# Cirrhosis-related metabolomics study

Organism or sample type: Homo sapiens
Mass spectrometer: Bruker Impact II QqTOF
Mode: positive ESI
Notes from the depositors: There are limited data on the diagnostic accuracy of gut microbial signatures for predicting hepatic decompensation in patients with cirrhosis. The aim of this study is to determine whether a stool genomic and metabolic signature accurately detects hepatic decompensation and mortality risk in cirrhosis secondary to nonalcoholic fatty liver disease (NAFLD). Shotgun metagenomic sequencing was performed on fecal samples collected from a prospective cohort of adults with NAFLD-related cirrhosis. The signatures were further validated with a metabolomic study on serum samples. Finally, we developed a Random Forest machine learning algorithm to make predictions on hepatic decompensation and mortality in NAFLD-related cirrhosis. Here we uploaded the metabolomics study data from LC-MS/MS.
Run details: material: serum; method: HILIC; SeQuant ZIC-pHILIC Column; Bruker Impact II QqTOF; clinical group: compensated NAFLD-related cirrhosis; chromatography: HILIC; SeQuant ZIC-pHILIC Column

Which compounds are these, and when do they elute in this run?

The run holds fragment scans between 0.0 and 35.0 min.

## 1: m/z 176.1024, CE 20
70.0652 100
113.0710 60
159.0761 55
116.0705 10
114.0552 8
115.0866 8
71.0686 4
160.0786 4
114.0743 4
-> [M+H]+ of Citrulline (C6H13N3O3); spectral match. NC(=O)NCCCC(N)C(=O)O. Eluted at 10.47 min.
Annotated peaks: 159.0761 C6H11N2O3+ loss of NH3; 116.0705 C5H10NO2+ from *CCCC(N)C(=O)O; 115.0866 C5H11N2O+ loss of CH3NO2; 114.0552 C5H8NO2+ loss of CH6N2O; 113.0710 C5H9N2O+ loss of CH5NO2; 70.0652 C4H8N+

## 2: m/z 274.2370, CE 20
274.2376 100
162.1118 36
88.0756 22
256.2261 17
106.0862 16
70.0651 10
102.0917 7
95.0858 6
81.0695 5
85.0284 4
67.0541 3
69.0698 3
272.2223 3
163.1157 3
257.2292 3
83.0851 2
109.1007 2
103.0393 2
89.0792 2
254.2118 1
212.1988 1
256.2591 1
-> Ion formula C15H32NO3+; adduct and structure open. Eluted at 9.57 min.
Annotated peaks: 274.2376 C15H32NO3+ precursor; 256.2261 C15H30NO2+ loss of H2O; 162.1118 C7H16NO3+; 109.1007 C8H13+; 106.0862 C4H12NO2+; 103.0393 C4H7O3+; 102.0917 C5H12NO+; 95.0858 C7H11+; 88.0756 C4H10NO+; 85.0284 C4H5O2+; 83.0851 C6H11+; 81.0695 C6H9+; 70.0651 C4H8N+; 69.0698 C5H9+; 67.0541 C5H7+

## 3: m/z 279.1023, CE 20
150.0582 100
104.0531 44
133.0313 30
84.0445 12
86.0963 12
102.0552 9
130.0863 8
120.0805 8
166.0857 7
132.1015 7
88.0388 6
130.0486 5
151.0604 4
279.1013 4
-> Formula C10H18N2O5S, ion [M+H]+. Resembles gamma-Glutamylmethionine (CSCCC(NC(=O)CCC(N)C(=O)O)C(=O)O) but not peak for peak; possibly an isomer. Eluted at 9.36 min.
Annotated peaks: 279.1013 C10H19N2O5S+ precursor; 150.0582 C5H12NO2S+; 133.0313 C5H9O2S+; 130.0486 C5H8NO3+; 104.0531 C4H10NS+; 102.0552 C4H8NO2+; 84.0445 C4H6NO+

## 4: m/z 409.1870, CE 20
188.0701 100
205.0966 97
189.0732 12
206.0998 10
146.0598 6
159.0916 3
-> Ion formula C22H25N4O4+; adduct and structure open. Class: Indoles and derivatives. Eluted at 9.51 min.
Annotated peaks: 205.0966 C11H13N2O2+; 188.0701 C11H10NO2+; 146.0598 C9H8NO+

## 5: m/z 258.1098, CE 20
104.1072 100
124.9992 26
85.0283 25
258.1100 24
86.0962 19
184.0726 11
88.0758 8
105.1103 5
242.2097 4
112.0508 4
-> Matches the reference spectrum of Glycero-3-phosphocholine. Formula C8H20NO6P, ion [M+H]+, structure C[N+](C)(C)CCOP(=O)([O-])OCC(O)CO. Eluted at 9.52 min.
Annotated peaks: 258.1100 C8H21NO6P+ precursor; 184.0726 C5H15NO4P+ loss of C3H6O2; 124.9992 C2H6O4P+; 104.1072 C5H14NO+; 86.0962 C5H12N+

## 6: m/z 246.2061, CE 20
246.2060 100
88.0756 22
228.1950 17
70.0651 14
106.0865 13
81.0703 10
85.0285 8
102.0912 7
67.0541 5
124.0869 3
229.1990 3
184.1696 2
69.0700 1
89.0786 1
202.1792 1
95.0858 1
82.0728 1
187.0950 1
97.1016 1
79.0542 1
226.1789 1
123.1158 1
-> Ion formula C13H28NO3+; adduct and structure open. Eluted at 9.54 min.
Annotated peaks: 246.2060 C13H28NO3+ precursor; 228.1950 C13H26NO2+ loss of H2O; 202.1792 C11H24NO2+ loss of C2H4O; 184.1696 C11H22NO+ loss of C2H6O2; 106.0865 C4H12NO2+; 102.0912 C5H12NO+; 95.0858 C7H11+; 88.0756 C4H10NO+; 85.0285 C4H5O2+; 81.0703 C6H9+; 70.0651 C4H8N+; 69.0700 C5H9+; 67.0541 C5H7+

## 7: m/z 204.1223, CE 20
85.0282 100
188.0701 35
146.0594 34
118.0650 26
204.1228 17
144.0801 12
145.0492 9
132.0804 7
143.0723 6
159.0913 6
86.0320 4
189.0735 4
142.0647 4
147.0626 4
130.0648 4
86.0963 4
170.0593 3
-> Ion formula C9H18NO4+; adduct and structure open. Eluted at 9.54 min.
Annotated peaks: 204.1228 C9H18NO4+ precursor; 145.0492 C6H9O4+ loss of C3H9N; 132.0804 C9H10N+ loss of H8O4; 118.0650 C8H8N+ loss of CH10O4; 85.0282 C4H5O2+

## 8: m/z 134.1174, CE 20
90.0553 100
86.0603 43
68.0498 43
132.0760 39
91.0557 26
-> Ion formula C6H16NO2+; adduct and structure open. Eluted at 9.78 min.
Annotated peaks: 90.0553 C3H8NO2+ loss of C3H8; 86.0603 C4H8NO+ loss of C2H8O; 68.0498 C4H6N+ loss of C2H10O2
Structure candidates for C6H12O2 [M+NH4]+, most likely first: 2,2-dimethylbutyric acid, CCC(C)(C)C(=O)O: 21%; not listed: 79%

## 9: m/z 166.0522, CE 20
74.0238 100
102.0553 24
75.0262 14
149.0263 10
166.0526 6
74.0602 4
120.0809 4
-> C5H11NO3S, seen as [M+H]+. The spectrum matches Methionine sulfoxide, CS(=O)CCC(N)C(=O)O (MSI level 2). Eluted at 9.79 min.
Annotated peaks: 166.0526 C5H12NO3S+ precursor; 149.0263 C5H9O3S+ loss of NH3; 102.0553 C4H8NO2+ from *CCC(N)C(=O)O; 74.0602 C3H8NO+ loss of C2H4O2S; 74.0238 C2H4NO2+ loss of C3H8OS

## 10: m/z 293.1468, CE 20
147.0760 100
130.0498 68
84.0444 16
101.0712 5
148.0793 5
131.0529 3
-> Ion formula C10H21N4O6+; adduct and structure open. Eluted at 10.21 min.
Annotated peaks: 147.0760 C5H11N2O3+; 130.0498 C5H8NO3+; 101.0712 C4H9N2O+; 84.0444 C4H6NO+

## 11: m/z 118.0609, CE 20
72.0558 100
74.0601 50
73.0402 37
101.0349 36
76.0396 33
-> C3H8N3O2+; most likely C3H7N3O2 as [M+H]+. No structure assigned. Class: Carboxylic acids and derivatives. Eluted at 10.23 min.
Annotated peaks: 101.0349 C3H5N2O2+ loss of NH3; 76.0396 C2H6NO2+ loss of CH2N2; 73.0402 C2H5N2O+ loss of CH3NO

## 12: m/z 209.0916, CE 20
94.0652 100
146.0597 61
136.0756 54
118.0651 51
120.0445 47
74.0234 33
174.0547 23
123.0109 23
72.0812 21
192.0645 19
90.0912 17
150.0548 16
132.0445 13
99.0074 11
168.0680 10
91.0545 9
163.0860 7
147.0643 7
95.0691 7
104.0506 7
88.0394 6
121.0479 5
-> Kynurenine, C10H12N2O3, [M+H]+, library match (level 2). SMILES Nc1ccccc1C(=O)CC(N)C(=O)O. Eluted at 9.40 min.
Annotated peaks: 192.0645 C10H10NO3+ loss of NH3; 174.0547 C10H8NO2+ loss of H2O + NH3; 150.0548 C8H8NO2+ loss of C2H5NO; 146.0597 C9H8NO+ loss of CH5NO2; 136.0756 C8H10NO+ from *CC(=O)c1ccccc1N; 132.0445 C8H6NO+ loss of C2H7NO2; 120.0445 C7H6NO+ from *C(=O)c1ccccc1N; 118.0651 C8H8N+ loss of C2H5NO3; 104.0506 C7H6N+; 99.0074 C4H3O3+; 94.0652 C6H8N+ from *c1ccccc1N; 74.0234 C2H4NO2+

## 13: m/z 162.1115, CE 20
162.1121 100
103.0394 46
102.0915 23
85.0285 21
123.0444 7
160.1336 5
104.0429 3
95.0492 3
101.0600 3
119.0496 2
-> Ion formula C7H16NO3+; adduct and structure open. Eluted at 9.54 min.
Annotated peaks: 162.1121 C7H16NO3+ precursor; 103.0394 C4H7O3+ loss of C3H9N; 102.0915 C5H12NO+ loss of C2H4O2; 101.0600 C5H9O2+ loss of C2H7NO; 95.0492 C6H7O+ loss of CH9NO2; 85.0285 C4H5O2+ loss of C3H11NO

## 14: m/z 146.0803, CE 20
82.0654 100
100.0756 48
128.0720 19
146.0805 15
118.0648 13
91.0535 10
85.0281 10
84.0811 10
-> C6H12NO3+; most likely C6H11NO3 as [M+H]+. No structure assigned. Eluted at 9.41 min.
Annotated peaks: 146.0805 C6H12NO3+ precursor; 128.0720 C6H10NO2+ loss of H2O; 100.0756 C5H10NO+ loss of CH2O2; 85.0281 C4H5O2+ loss of C2H7NO; 84.0811 C5H10N+ loss of CH2O3; 82.0654 C5H8N+ loss of CH2O2 + H2O

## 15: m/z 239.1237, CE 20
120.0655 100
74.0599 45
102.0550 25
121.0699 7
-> Ion formula C8H19N2O6+; adduct and structure open. Eluted at 10.00 min.
Annotated peaks: 120.0655 C4H10NO3+; 102.0550 C4H8NO2+; 74.0599 C3H8NO+

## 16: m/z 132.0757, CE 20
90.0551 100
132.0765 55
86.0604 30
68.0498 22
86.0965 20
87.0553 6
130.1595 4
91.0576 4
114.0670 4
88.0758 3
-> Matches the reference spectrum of Creatine. Formula C4H9N3O2, ion [M+H]+, structure OC(=O)CN(C)C(=N)N. Eluted at 9.60 min.
Annotated peaks: 132.0765 C4H10N3O2+ precursor; 114.0670 C4H8N3O+ loss of H2O; 90.0551 C3H8NO2+ loss of CH2N2; 87.0553 C3H7N2O+ loss of CH3NO

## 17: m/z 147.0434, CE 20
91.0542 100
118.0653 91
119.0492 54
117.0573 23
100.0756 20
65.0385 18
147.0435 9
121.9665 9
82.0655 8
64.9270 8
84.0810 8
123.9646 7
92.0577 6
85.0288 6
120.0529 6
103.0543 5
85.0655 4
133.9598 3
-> Ion formula C9H7O2+; adduct and structure open. Possibly formed in the source. Eluted at 9.51 min.
Annotated peaks: 147.0435 C9H7O2+ precursor; 119.0492 C8H7O+ loss of CO; 103.0543 C8H7+ loss of CO2; 91.0542 C7H7+ loss of C2O2; 65.0385 C5H5+ loss of C4H2O2

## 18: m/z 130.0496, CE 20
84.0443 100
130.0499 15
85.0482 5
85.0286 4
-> Ion formula C5H8NO3+; adduct and structure open. Another ion of the same compound would help confirm this. Eluted at 10.27 min.
Annotated peaks: 130.0499 C5H8NO3+ precursor; 84.0443 C4H6NO+ loss of CH2O2

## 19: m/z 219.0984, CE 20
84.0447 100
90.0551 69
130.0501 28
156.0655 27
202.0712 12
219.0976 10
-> C8H14N2O5, seen as [M+H]+. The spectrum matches Gamma-Glutamylalanine, CC(NC(=O)CCC(N)C(=O)O)C(=O)O (MSI level 2). Eluted at 10.36 min.
Annotated peaks: 219.0976 C8H15N2O5+ precursor; 202.0712 C8H12NO5+ loss of NH3; 156.0655 C7H10NO3+ loss of CH5NO2; 130.0501 C5H8NO3+ loss of C3H7NO2; 90.0551 C3H8NO2+; 84.0447 C4H6NO+

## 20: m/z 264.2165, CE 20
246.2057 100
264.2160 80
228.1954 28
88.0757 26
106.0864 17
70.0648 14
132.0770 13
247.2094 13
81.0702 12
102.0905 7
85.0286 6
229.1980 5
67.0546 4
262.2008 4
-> Best ion formula, uncertain: C13H30NO4+. Eluted at 9.61 min.
Annotated peaks: 264.2160 C13H30NO4+ precursor; 246.2057 C13H28NO3+ loss of H2O; 228.1954 C13H26NO2+ loss of 2 H2O; 106.0864 C4H12NO2+; 102.0905 C5H12NO+; 88.0757 C4H10NO+; 85.0286 C4H5O2+; 81.0702 C6H9+; 70.0648 C4H8N+
